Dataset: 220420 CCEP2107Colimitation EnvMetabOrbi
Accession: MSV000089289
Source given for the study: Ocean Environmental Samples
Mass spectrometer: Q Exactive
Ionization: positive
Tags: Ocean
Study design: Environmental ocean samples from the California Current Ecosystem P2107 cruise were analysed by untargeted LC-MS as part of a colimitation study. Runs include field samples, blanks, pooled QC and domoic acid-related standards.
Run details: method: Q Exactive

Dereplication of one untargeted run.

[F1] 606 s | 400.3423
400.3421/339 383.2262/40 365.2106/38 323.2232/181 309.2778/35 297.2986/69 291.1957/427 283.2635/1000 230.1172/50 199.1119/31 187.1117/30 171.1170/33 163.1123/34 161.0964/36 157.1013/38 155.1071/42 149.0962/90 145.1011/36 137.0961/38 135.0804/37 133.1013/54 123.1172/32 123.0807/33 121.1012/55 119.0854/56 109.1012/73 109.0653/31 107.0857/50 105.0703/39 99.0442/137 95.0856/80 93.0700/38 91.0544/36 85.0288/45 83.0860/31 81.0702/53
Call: Fragments: 283.2635 C18H35O2+, 149.0962 C10H13O+, 99.0442 C5H7O2+, 95.0856 C7H11+. Ion formula C23H46NO4+; adduct and structure open. Estimated probability 0.93.

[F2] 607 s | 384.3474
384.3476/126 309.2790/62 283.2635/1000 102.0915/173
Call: Peaks explained: 309.2790 C20H37O2+, 283.2635 C18H35O2+, 102.0915 C5H12NO+. Ion formula probably C23H46NO3+. Estimated probability 0.85.
Ranked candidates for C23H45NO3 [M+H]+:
- 2-[2-hydroxyethyl(methyl)amino]ethyl (Z)-octadec-9-enoate, CCCCCCCCC=CCCCCCCCC(=O)OCCN(C)CCO, p=10%
- Serinolamide A, CCCCCCCCCCCCCC=CCCC(=O)N(C)C(CO)COC, p=3%
- not listed, p=87%

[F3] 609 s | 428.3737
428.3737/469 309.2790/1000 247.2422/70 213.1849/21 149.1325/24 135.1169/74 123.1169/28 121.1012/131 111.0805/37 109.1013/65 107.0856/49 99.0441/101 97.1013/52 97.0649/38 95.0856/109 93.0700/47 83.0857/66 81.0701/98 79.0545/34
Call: Fragments: 309.2790 C20H37O2+, 121.1012 C9H13+, 99.0441 C5H7O2+, 95.0856 C7H11+. Ion formula C25H50NO4+; adduct and structure open. Estimated probability 0.91.

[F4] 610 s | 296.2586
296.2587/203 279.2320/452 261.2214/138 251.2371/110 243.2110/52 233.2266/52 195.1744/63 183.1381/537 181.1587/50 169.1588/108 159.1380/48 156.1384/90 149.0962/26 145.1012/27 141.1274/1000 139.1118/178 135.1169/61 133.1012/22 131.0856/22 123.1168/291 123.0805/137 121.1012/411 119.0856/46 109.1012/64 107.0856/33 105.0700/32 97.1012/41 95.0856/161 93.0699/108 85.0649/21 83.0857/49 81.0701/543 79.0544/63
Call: Peaks explained: 183.1381 C11H19O2+, 141.1274 C9H17O+, 81.0701 C6H9+. Ion formula C18H34NO2+; adduct and structure open. Estimated probability 1.00.

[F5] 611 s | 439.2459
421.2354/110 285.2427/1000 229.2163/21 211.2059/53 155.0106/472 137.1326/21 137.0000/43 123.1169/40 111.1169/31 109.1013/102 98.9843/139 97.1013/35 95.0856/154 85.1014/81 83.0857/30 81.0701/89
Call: Fragment formulas: 421.2354 C20H38O7P+, 285.2427 C17H33O3+, 155.0106 C3H8O5P+, 109.1013 C8H13+, 98.9843 H4O4P+, 95.0856 C7H11+. Ion formula C20H40O8P+; adduct and structure open. Class: Glycerophospholipids. Estimated probability 0.97.

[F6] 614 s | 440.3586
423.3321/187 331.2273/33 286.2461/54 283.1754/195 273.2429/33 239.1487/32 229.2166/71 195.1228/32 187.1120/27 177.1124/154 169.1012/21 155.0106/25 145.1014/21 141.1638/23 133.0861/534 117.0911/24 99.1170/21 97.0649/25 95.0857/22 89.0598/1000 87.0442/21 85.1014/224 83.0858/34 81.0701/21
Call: Likely formula C22H46O7 ([M+NH4]+, ion C22H50NO7+). Class: Organooxygen compounds. Estimated probability 0.98.
Ranked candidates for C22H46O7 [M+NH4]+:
- CCCCCCCCCCOCCOCCOCCOCCOCCOCCO, p=45%
- CC(C)CCCCCCCOCCOCCOCCOCCOCCOCCO, p=6%
- not listed, p=49%

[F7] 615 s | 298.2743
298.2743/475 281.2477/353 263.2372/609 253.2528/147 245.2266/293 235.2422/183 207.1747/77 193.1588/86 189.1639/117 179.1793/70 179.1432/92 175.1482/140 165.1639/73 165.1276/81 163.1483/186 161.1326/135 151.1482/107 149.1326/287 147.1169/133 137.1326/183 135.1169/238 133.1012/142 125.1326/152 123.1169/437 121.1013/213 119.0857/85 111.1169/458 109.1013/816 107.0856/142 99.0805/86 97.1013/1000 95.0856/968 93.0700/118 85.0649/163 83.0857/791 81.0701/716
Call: Assigned ions: 97.1013 C7H13+, 95.0856 C7H11+. Ion formula C18H36NO2+; adduct and structure open. Estimated probability 1.00.

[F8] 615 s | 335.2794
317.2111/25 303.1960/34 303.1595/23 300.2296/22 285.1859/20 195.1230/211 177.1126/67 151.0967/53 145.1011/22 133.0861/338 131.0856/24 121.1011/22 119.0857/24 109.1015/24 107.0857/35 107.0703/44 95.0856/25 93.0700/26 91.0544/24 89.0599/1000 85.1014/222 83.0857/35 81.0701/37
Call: Peaks explained: 195.1230 C8H19O5+, 85.1014 C6H13+. Likely formula C18H38O5 ([M+H]+, ion C18H39O5+). Estimated probability 0.97.
Ranked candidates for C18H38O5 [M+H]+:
- 2-[2-[2-(2-decoxyethoxy)ethoxy]ethoxy]ethanol, CCCCCCCCCCOCCOCCOCCOCCO, p=30%
- 2-[2-[2-[2-(3-methylnonoxy)ethoxy]ethoxy]ethoxy]ethanol, CCCCCCC(C)CCOCCOCCOCCOCCO, p=7%
- 2-[2-[2-[2-(8-methylnonoxy)ethoxy]ethoxy]ethoxy]ethanol, CC(C)CCCCCCCOCCOCCOCCOCCO, p=6%
- 2-[2-[2-[2-(7-methylnonoxy)ethoxy]ethoxy]ethoxy]ethanol, CCC(C)CCCCCCOCCOCCOCCOCCO, p=3%
- not listed, p=54%

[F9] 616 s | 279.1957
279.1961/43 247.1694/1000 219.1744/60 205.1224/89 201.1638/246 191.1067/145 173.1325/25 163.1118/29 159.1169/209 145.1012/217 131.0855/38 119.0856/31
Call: Peaks explained: 247.1694 C16H23O2+, 201.1638 C15H21+. Ion formula C17H27O3+; adduct and structure open. Estimated probability 1.00.

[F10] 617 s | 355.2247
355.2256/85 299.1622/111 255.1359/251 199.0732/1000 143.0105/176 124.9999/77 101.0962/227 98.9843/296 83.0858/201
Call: Assigned ions: 255.1359 C10H24O5P+, 199.0732 C6H16O5P+, 143.0105 C2H8O5P+, 101.0962 C6H13O+, 98.9843 H4O4P+, 83.0858 C6H11+. Likely formula C16H35O6P ([M+H]+, ion C16H36O6P+). Class: Organic phosphoric acids and derivatives. Estimated probability 0.99.
Ranked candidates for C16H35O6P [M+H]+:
- CCCCOCCOP(=O)(OCCCC)OCCOCCCC (in silico), p=22%
- not listed, p=78%

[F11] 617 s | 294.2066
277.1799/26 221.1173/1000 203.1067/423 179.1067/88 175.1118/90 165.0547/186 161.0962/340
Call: Ion formula C17H28NO3+; adduct and structure open. Class: Benzene and substituted derivatives. Estimated probability 1.00.

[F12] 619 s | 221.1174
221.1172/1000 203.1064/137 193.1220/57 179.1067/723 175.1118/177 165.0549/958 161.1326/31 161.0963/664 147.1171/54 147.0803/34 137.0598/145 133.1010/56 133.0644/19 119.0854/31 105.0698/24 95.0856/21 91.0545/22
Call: Assigned ions: 179.1067 C11H15O2+, 165.0549 C9H9O3+, 161.0963 C11H13O+. Ion formula C13H17O3+; adduct and structure open. Estimated probability 1.00.

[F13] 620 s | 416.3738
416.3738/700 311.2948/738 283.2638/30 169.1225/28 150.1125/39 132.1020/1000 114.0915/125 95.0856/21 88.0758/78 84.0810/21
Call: Main product ions: 311.2948 C20H39O2+, 132.1020 C6H14NO2+, 114.0915 C6H12NO+, 88.0758 C4H10NO+. Ion formula C24H50NO4+; adduct and structure open. Class: Fatty Acyls. Estimated probability 1.00.

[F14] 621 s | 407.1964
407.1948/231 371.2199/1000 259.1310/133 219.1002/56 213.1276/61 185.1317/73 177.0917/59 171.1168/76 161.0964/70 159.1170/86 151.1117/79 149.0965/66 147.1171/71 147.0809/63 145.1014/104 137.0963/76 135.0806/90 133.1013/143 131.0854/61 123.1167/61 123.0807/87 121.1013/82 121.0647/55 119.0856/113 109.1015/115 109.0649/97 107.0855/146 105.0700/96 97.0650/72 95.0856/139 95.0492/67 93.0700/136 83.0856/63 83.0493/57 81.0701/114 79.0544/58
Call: Main product ions: 371.2199 C21H32NaO4+, 107.0855 C8H11+. Likely formula C21H33ClO4 ([M+Na]+, ion C21H33ClNaO4+). Estimated probability 0.93.

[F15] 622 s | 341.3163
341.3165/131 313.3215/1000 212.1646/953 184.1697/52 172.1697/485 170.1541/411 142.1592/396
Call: Fragment formulas: 313.3215 C19H41N2O+, 212.1646 C12H22NO2+, 172.1697 C10H22NO+. Likely formula C20H40N2O2 ([M+H]+, ion C20H41N2O2+). Estimated probability 0.99.

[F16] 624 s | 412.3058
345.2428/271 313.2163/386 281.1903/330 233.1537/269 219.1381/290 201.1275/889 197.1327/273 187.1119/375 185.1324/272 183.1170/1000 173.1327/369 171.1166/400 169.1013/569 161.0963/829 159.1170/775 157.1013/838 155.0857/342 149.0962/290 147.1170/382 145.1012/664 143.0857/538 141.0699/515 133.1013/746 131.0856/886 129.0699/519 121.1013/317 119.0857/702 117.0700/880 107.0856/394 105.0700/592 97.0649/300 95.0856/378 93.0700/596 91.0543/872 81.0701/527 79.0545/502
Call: Main product ions: 201.1275 C14H17O+, 183.1170 C14H15+, 157.1013 C12H13+, 131.0856 C10H11+, 117.0700 C9H9+, 91.0543 C7H7+. Ion formula C23H42NO5+; adduct and structure open. Estimated probability 0.91.

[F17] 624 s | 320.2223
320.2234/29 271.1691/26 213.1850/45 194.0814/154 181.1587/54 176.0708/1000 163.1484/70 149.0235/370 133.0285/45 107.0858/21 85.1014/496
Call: Assigned ions: 194.0814 C10H12NO3+, 181.1587 C12H21O+, 176.0708 C10H10NO2+, 163.1484 C12H19+, 149.0235 C8H5O3+, 85.1014 C6H13+. Ion formula C19H30NO3+; adduct and structure open. Estimated probability 1.00.

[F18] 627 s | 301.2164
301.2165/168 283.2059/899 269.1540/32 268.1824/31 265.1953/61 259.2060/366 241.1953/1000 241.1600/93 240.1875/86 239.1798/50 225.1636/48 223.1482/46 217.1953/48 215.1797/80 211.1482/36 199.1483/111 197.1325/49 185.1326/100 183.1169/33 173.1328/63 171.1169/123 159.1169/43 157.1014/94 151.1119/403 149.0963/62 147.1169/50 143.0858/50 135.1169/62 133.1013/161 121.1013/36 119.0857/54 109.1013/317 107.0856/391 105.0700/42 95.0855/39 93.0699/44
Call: Ion formula C20H29O2+; adduct and structure open. Estimated probability 1.00.
